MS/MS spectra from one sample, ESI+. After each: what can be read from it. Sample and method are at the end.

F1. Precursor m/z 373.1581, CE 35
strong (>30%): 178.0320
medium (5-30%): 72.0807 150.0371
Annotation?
[M+H]+ of C20H24N2O3S: Desacetyldiltiazem, COc1ccc(C2Sc3ccccc3N(CCN(C)C)C(=O)C2O)cc1, or an isomer much like it. Class: Benzothiazepines. (p = 1.00). RT 428 s.
Possible structures for C20H24N2O3S [M+H]+ (probability): Desacetyldiltiazem, COc1ccc(C2Sc3ccccc3N(CCN(C)C)C(=O)C2O)cc1: 0.50; other: 0.50

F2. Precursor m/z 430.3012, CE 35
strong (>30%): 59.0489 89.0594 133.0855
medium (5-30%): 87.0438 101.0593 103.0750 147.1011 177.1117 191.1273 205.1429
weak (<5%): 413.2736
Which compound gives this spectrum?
Likely formula C19H40O9 ([M+NH4]+, ion C19H44NO9+). Class: Organooxygen compounds. (p = 0.96). RT 428 s.

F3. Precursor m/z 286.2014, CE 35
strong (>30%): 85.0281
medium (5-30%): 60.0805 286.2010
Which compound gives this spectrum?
Composition C15H28NO4+; not identified further. Class: Fatty Acyls. (p = 1.00). RT 429 s.

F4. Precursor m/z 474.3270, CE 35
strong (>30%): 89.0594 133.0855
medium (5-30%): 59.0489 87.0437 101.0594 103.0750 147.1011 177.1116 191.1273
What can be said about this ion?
Likely formula C21H44O10 ([M+NH4]+, ion C21H48NO10+). Class: Organooxygen compounds. (p = 0.99). RT 432 s.
Possible structures for C21H44O10 [M+NH4]+ (probability): CCOCCOCCOCCOCCOCCOCCOCCOCCOCCOC: 0.12; other: 0.88

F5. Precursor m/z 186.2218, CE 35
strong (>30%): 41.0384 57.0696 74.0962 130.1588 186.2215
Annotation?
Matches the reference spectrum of Tributylamine. Formula C12H27N, ion [M+H]+, structure CCCCN(CCCC)CCCC. Regioisomers cannot be ruled out by MS2. RT 433 s.

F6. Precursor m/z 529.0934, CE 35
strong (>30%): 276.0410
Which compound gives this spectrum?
Likely formula C10H11N3O3S ([2M+Na]+, ion C20H22N6NaO6S2+). Class: Benzene and substituted derivatives. Another ion of the same compound would help confirm this. (p = 0.93). RT 434 s.

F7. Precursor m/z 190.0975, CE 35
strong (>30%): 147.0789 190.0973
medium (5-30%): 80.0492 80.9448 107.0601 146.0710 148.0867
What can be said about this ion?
Tentative composition C10H12N3O+. (p = 0.81). RT 434 s.
Possible structures for C10H11N3O [M+H]+ (probability): 1-(6-amino-1H-benzimidazol-2-yl)propan-2-one, CC(=O)Cc1nc2ccc(N)cc2[nH]1: 0.21; other: 0.79

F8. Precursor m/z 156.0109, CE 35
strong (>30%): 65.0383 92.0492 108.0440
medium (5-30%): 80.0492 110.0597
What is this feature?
Composition C6H6NO2S+; not identified further. Class: Benzene and substituted derivatives. May be an in-source fragment. (p = 1.00). RT 434 s.

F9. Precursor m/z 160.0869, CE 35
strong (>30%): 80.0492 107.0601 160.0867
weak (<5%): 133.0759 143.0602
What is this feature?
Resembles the [M+H]+ spectrum of 6-Aminoindazole (Nc1ccc2c[nH]nc2c1, m/z 134.0713); the precursor differs by +C2H2. (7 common, 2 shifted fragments) So [M+H]+ of C9H9N3. Likely change: C2H2 more (two carbons and a double bond). The link is tentative. RT 434 s.

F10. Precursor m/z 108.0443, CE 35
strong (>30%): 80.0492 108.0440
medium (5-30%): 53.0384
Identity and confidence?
Composition C6H6NO+; not identified further. May be an in-source fragment. (p = 1.00). RT 435 s.

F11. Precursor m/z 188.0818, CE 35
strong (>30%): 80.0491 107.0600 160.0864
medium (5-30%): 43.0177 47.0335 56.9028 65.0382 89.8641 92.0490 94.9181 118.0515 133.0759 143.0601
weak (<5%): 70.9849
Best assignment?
Peaks explained: 160.0864 C9H10N3+, 107.0600 C6H7N2+, 80.0491 C5H6N+. Composition C10H10N3O+; not identified further. (p = 0.96). RT 435 s.

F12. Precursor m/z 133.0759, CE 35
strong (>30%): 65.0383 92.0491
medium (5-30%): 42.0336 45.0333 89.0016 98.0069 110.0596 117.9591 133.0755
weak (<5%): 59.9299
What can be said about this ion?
Composition C8H9N2+; not identified further. (p = 0.98). RT 435 s.

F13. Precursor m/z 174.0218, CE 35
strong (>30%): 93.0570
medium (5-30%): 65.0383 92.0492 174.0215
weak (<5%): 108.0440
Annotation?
Likely formula C6H7NO3S ([M+H]+, ion C6H8NO3S+). (p = 0.93). RT 436 s.
Possible structures for C6H7NO3S [M+H]+ (probability): Metanilic acid, Nc1cccc(S(=O)(=O)O)c1: 0.29; Sulfanilic acid, Nc1ccc(S(=O)(=O)O)cc1: 0.10; other: 0.61

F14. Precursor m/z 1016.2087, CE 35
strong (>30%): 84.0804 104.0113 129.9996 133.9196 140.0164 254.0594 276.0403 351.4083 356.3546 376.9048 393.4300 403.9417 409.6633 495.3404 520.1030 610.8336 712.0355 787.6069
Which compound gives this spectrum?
No confident match or formula. RT 436 s.

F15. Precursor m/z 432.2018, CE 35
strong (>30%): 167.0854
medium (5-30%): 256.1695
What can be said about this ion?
Composition C23H30NO7+; not identified further. Class: Organooxygen compounds. (p = 1.00). RT 438 s.

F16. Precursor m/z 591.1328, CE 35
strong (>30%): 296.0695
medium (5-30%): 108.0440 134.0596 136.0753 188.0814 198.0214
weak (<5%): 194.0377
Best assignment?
Best structure, with high confidence: Acetyl-sulfamethoxazole, CC(=O)Nc1ccc(S(=O)(=O)Nc2cc(C)on2)cc1 (C12H13N3O4S, [2M+H]+). Class: Benzene and substituted derivatives. Another ion of the same compound would help confirm this. (p = 0.90). RT 443 s.

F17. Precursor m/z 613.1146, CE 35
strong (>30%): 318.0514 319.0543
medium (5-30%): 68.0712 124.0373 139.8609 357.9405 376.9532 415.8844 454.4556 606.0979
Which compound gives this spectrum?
Best structure, with high confidence: Acetyl-sulfamethoxazole, CC(=O)Nc1ccc(S(=O)(=O)Nc2cc(C)on2)cc1 (C12H13N3O4S, [2M+Na]+). Class: Benzene and substituted derivatives. Another ion of the same compound would help confirm this. (p = 0.90). RT 444 s.

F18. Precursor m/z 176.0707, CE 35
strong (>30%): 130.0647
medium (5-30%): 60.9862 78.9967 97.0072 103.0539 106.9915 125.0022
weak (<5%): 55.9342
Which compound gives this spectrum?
Likely formula C10H9NO2 ([M+H]+, ion C10H10NO2+). Class: Indoles and derivatives. (p = 0.96). RT 446 s.
Possible structures for C10H9NO2 [M+H]+ (probability): Indole-3-acetic acid, O=C(O)Cc1c[nH]c2ccccc12: 0.48; other: 0.52

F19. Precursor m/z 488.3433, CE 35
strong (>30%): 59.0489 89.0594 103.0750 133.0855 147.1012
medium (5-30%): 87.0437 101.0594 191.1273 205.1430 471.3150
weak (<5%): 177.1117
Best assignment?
Likely formula C22H46O10 ([M+NH4]+, ion C22H50NO10+). Class: Organooxygen compounds. (p = 0.98). RT 447 s.
Possible structures for C22H46O10 [M+NH4]+ (probability): CCCOCCOCCOCCOCCOCCOCCOCCOCCOCCOC: 0.28; COCCOCCOCCOCCOCCOCCOCCOCCOCCOC(C)C: 0.11; other: 0.61

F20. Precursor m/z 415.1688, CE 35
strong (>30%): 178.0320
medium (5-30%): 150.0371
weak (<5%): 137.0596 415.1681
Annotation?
[M+H]+ of Diltiazem (C22H26N2O4S); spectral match. c1cccc2c1SC(c1ccc(OC)cc1)C(OC(C)=O)C(=O)N2CCN(C)C. Class: Benzothiazepines. RT 449 s.

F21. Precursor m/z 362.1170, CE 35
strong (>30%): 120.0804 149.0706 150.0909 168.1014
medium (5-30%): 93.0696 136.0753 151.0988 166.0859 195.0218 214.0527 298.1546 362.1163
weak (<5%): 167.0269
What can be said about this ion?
Assigned ions: 168.1014 C9H14NO2+, 166.0859 C9H12NO2+, 150.0909 C9H12NO+, 149.0706 C8H9N2O+, 136.0753 C8H10NO+, 120.0804 C8H10N+. Level 3: C17H19N3O4S | [M+H]+ | Omeprazole sulfone or isomer | COc1ccc2[nH]c(S(=O)(=O)Cc3ncc(C)c(OC)c3C)nc2c1. RT 451 s.

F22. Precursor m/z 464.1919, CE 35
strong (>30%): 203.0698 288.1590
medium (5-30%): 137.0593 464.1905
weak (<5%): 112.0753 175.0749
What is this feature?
Composition C23H30NO9+; not identified further. Class: Organooxygen compounds. (p = 1.00). RT 456 s.

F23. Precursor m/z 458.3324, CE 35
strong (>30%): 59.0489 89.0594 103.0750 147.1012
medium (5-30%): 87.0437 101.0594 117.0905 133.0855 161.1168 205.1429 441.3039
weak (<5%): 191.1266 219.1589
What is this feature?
Main product ions: 103.0750 C5H11O2+, 89.0594 C4H9O2+, 59.0489 C3H7O+. Likely formula C21H44O9 ([M+NH4]+, ion C21H48NO9+). (p = 0.97). RT 461 s.
Possible structures for C21H44O9 [M+NH4]+ (probability): CCCCOCCOCCOCCOCCOCCOCCOCCOCCOC: 0.17; other: 0.83

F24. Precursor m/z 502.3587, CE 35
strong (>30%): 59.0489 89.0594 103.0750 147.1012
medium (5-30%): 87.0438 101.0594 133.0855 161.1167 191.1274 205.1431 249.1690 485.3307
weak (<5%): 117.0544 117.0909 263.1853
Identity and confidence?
Likely formula C23H48O10 ([M+NH4]+, ion C23H52NO10+). Class: Organooxygen compounds. (p = 0.97). RT 461 s.
Possible structures for C23H48O10 [M+NH4]+ (probability): CCCCOCCOCCOCCOCCOCCOCCOCCOCCOCCOC: 0.20; other: 0.80

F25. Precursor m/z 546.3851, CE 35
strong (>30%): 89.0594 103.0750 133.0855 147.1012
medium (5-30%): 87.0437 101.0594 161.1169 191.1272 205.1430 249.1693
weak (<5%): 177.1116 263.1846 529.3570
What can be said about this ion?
Fragment formulas: 191.1272 C9H19O4+, 147.1012 C7H15O3+, 133.0855 C6H13O3+, 103.0750 C5H11O2+, 101.0594 C5H9O2+, 89.0594 C4H9O2+. Likely formula C25H52O11 ([M+NH4]+, ion C25H56NO11+). (p = 0.95). RT 465 s.

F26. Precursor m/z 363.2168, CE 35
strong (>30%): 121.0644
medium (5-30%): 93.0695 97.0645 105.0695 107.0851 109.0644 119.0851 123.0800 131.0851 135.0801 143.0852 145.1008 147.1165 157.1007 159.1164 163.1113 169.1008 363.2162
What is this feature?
Neutral formula C21H30O5 ([M+H]+); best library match Hydrocortisone, SMILES CC12CCC(=O)C=C1CCC1C2C(O)CC2(C)C1CCC2(O)C(=O)CO. Class: Lipids and lipid-like molecules / Steroids and steroid derivatives. RT 467 s.

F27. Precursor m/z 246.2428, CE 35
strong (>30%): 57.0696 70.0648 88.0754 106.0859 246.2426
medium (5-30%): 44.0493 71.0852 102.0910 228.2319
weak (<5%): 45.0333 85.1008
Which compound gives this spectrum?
Composition C14H32NO2+; not identified further. (p = 1.00). RT 469 s.

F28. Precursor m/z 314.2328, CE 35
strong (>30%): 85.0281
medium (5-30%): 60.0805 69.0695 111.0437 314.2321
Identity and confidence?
Fragments: 111.0437 C6H7O2+, 85.0281 C4H5O2+, 69.0695 C5H9+, 60.0805 C3H10N+. Fragments are those of a acylcarnitine. Mass fits CAR 10:1, C17H31NO4, as [M+H]+. Double-bond position and branching are not determined. RT 479 s.

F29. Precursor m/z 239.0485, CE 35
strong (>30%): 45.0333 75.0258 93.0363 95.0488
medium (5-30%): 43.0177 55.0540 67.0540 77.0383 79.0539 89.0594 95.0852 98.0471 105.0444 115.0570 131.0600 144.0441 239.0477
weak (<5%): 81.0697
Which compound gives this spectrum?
Likely formula C10H10N2O3S ([M+H]+, ion C10H11N2O3S+). (p = 0.96). RT 480 s.
Possible structures for C10H10N2O3S [M+H]+ (probability): N-(5-methyl-1,2-oxazol-3-yl)benzenesulfonamide, Cc1cc(NS(=O)(=O)c2ccccc2)no1: 0.44; other: 0.56

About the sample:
Organism: Homo sapiens
Mass spectrometer: Thermo Orbitrap Fusion Lumos Tribrid
Clinical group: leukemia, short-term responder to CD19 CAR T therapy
Treatment: CD19 CAR T cell therapy
Time: day 28 after CAR T infusion
Material: bone marrow serum
Method: reversed-phase positive
Sample: sample source: Bone marrow serum
Title: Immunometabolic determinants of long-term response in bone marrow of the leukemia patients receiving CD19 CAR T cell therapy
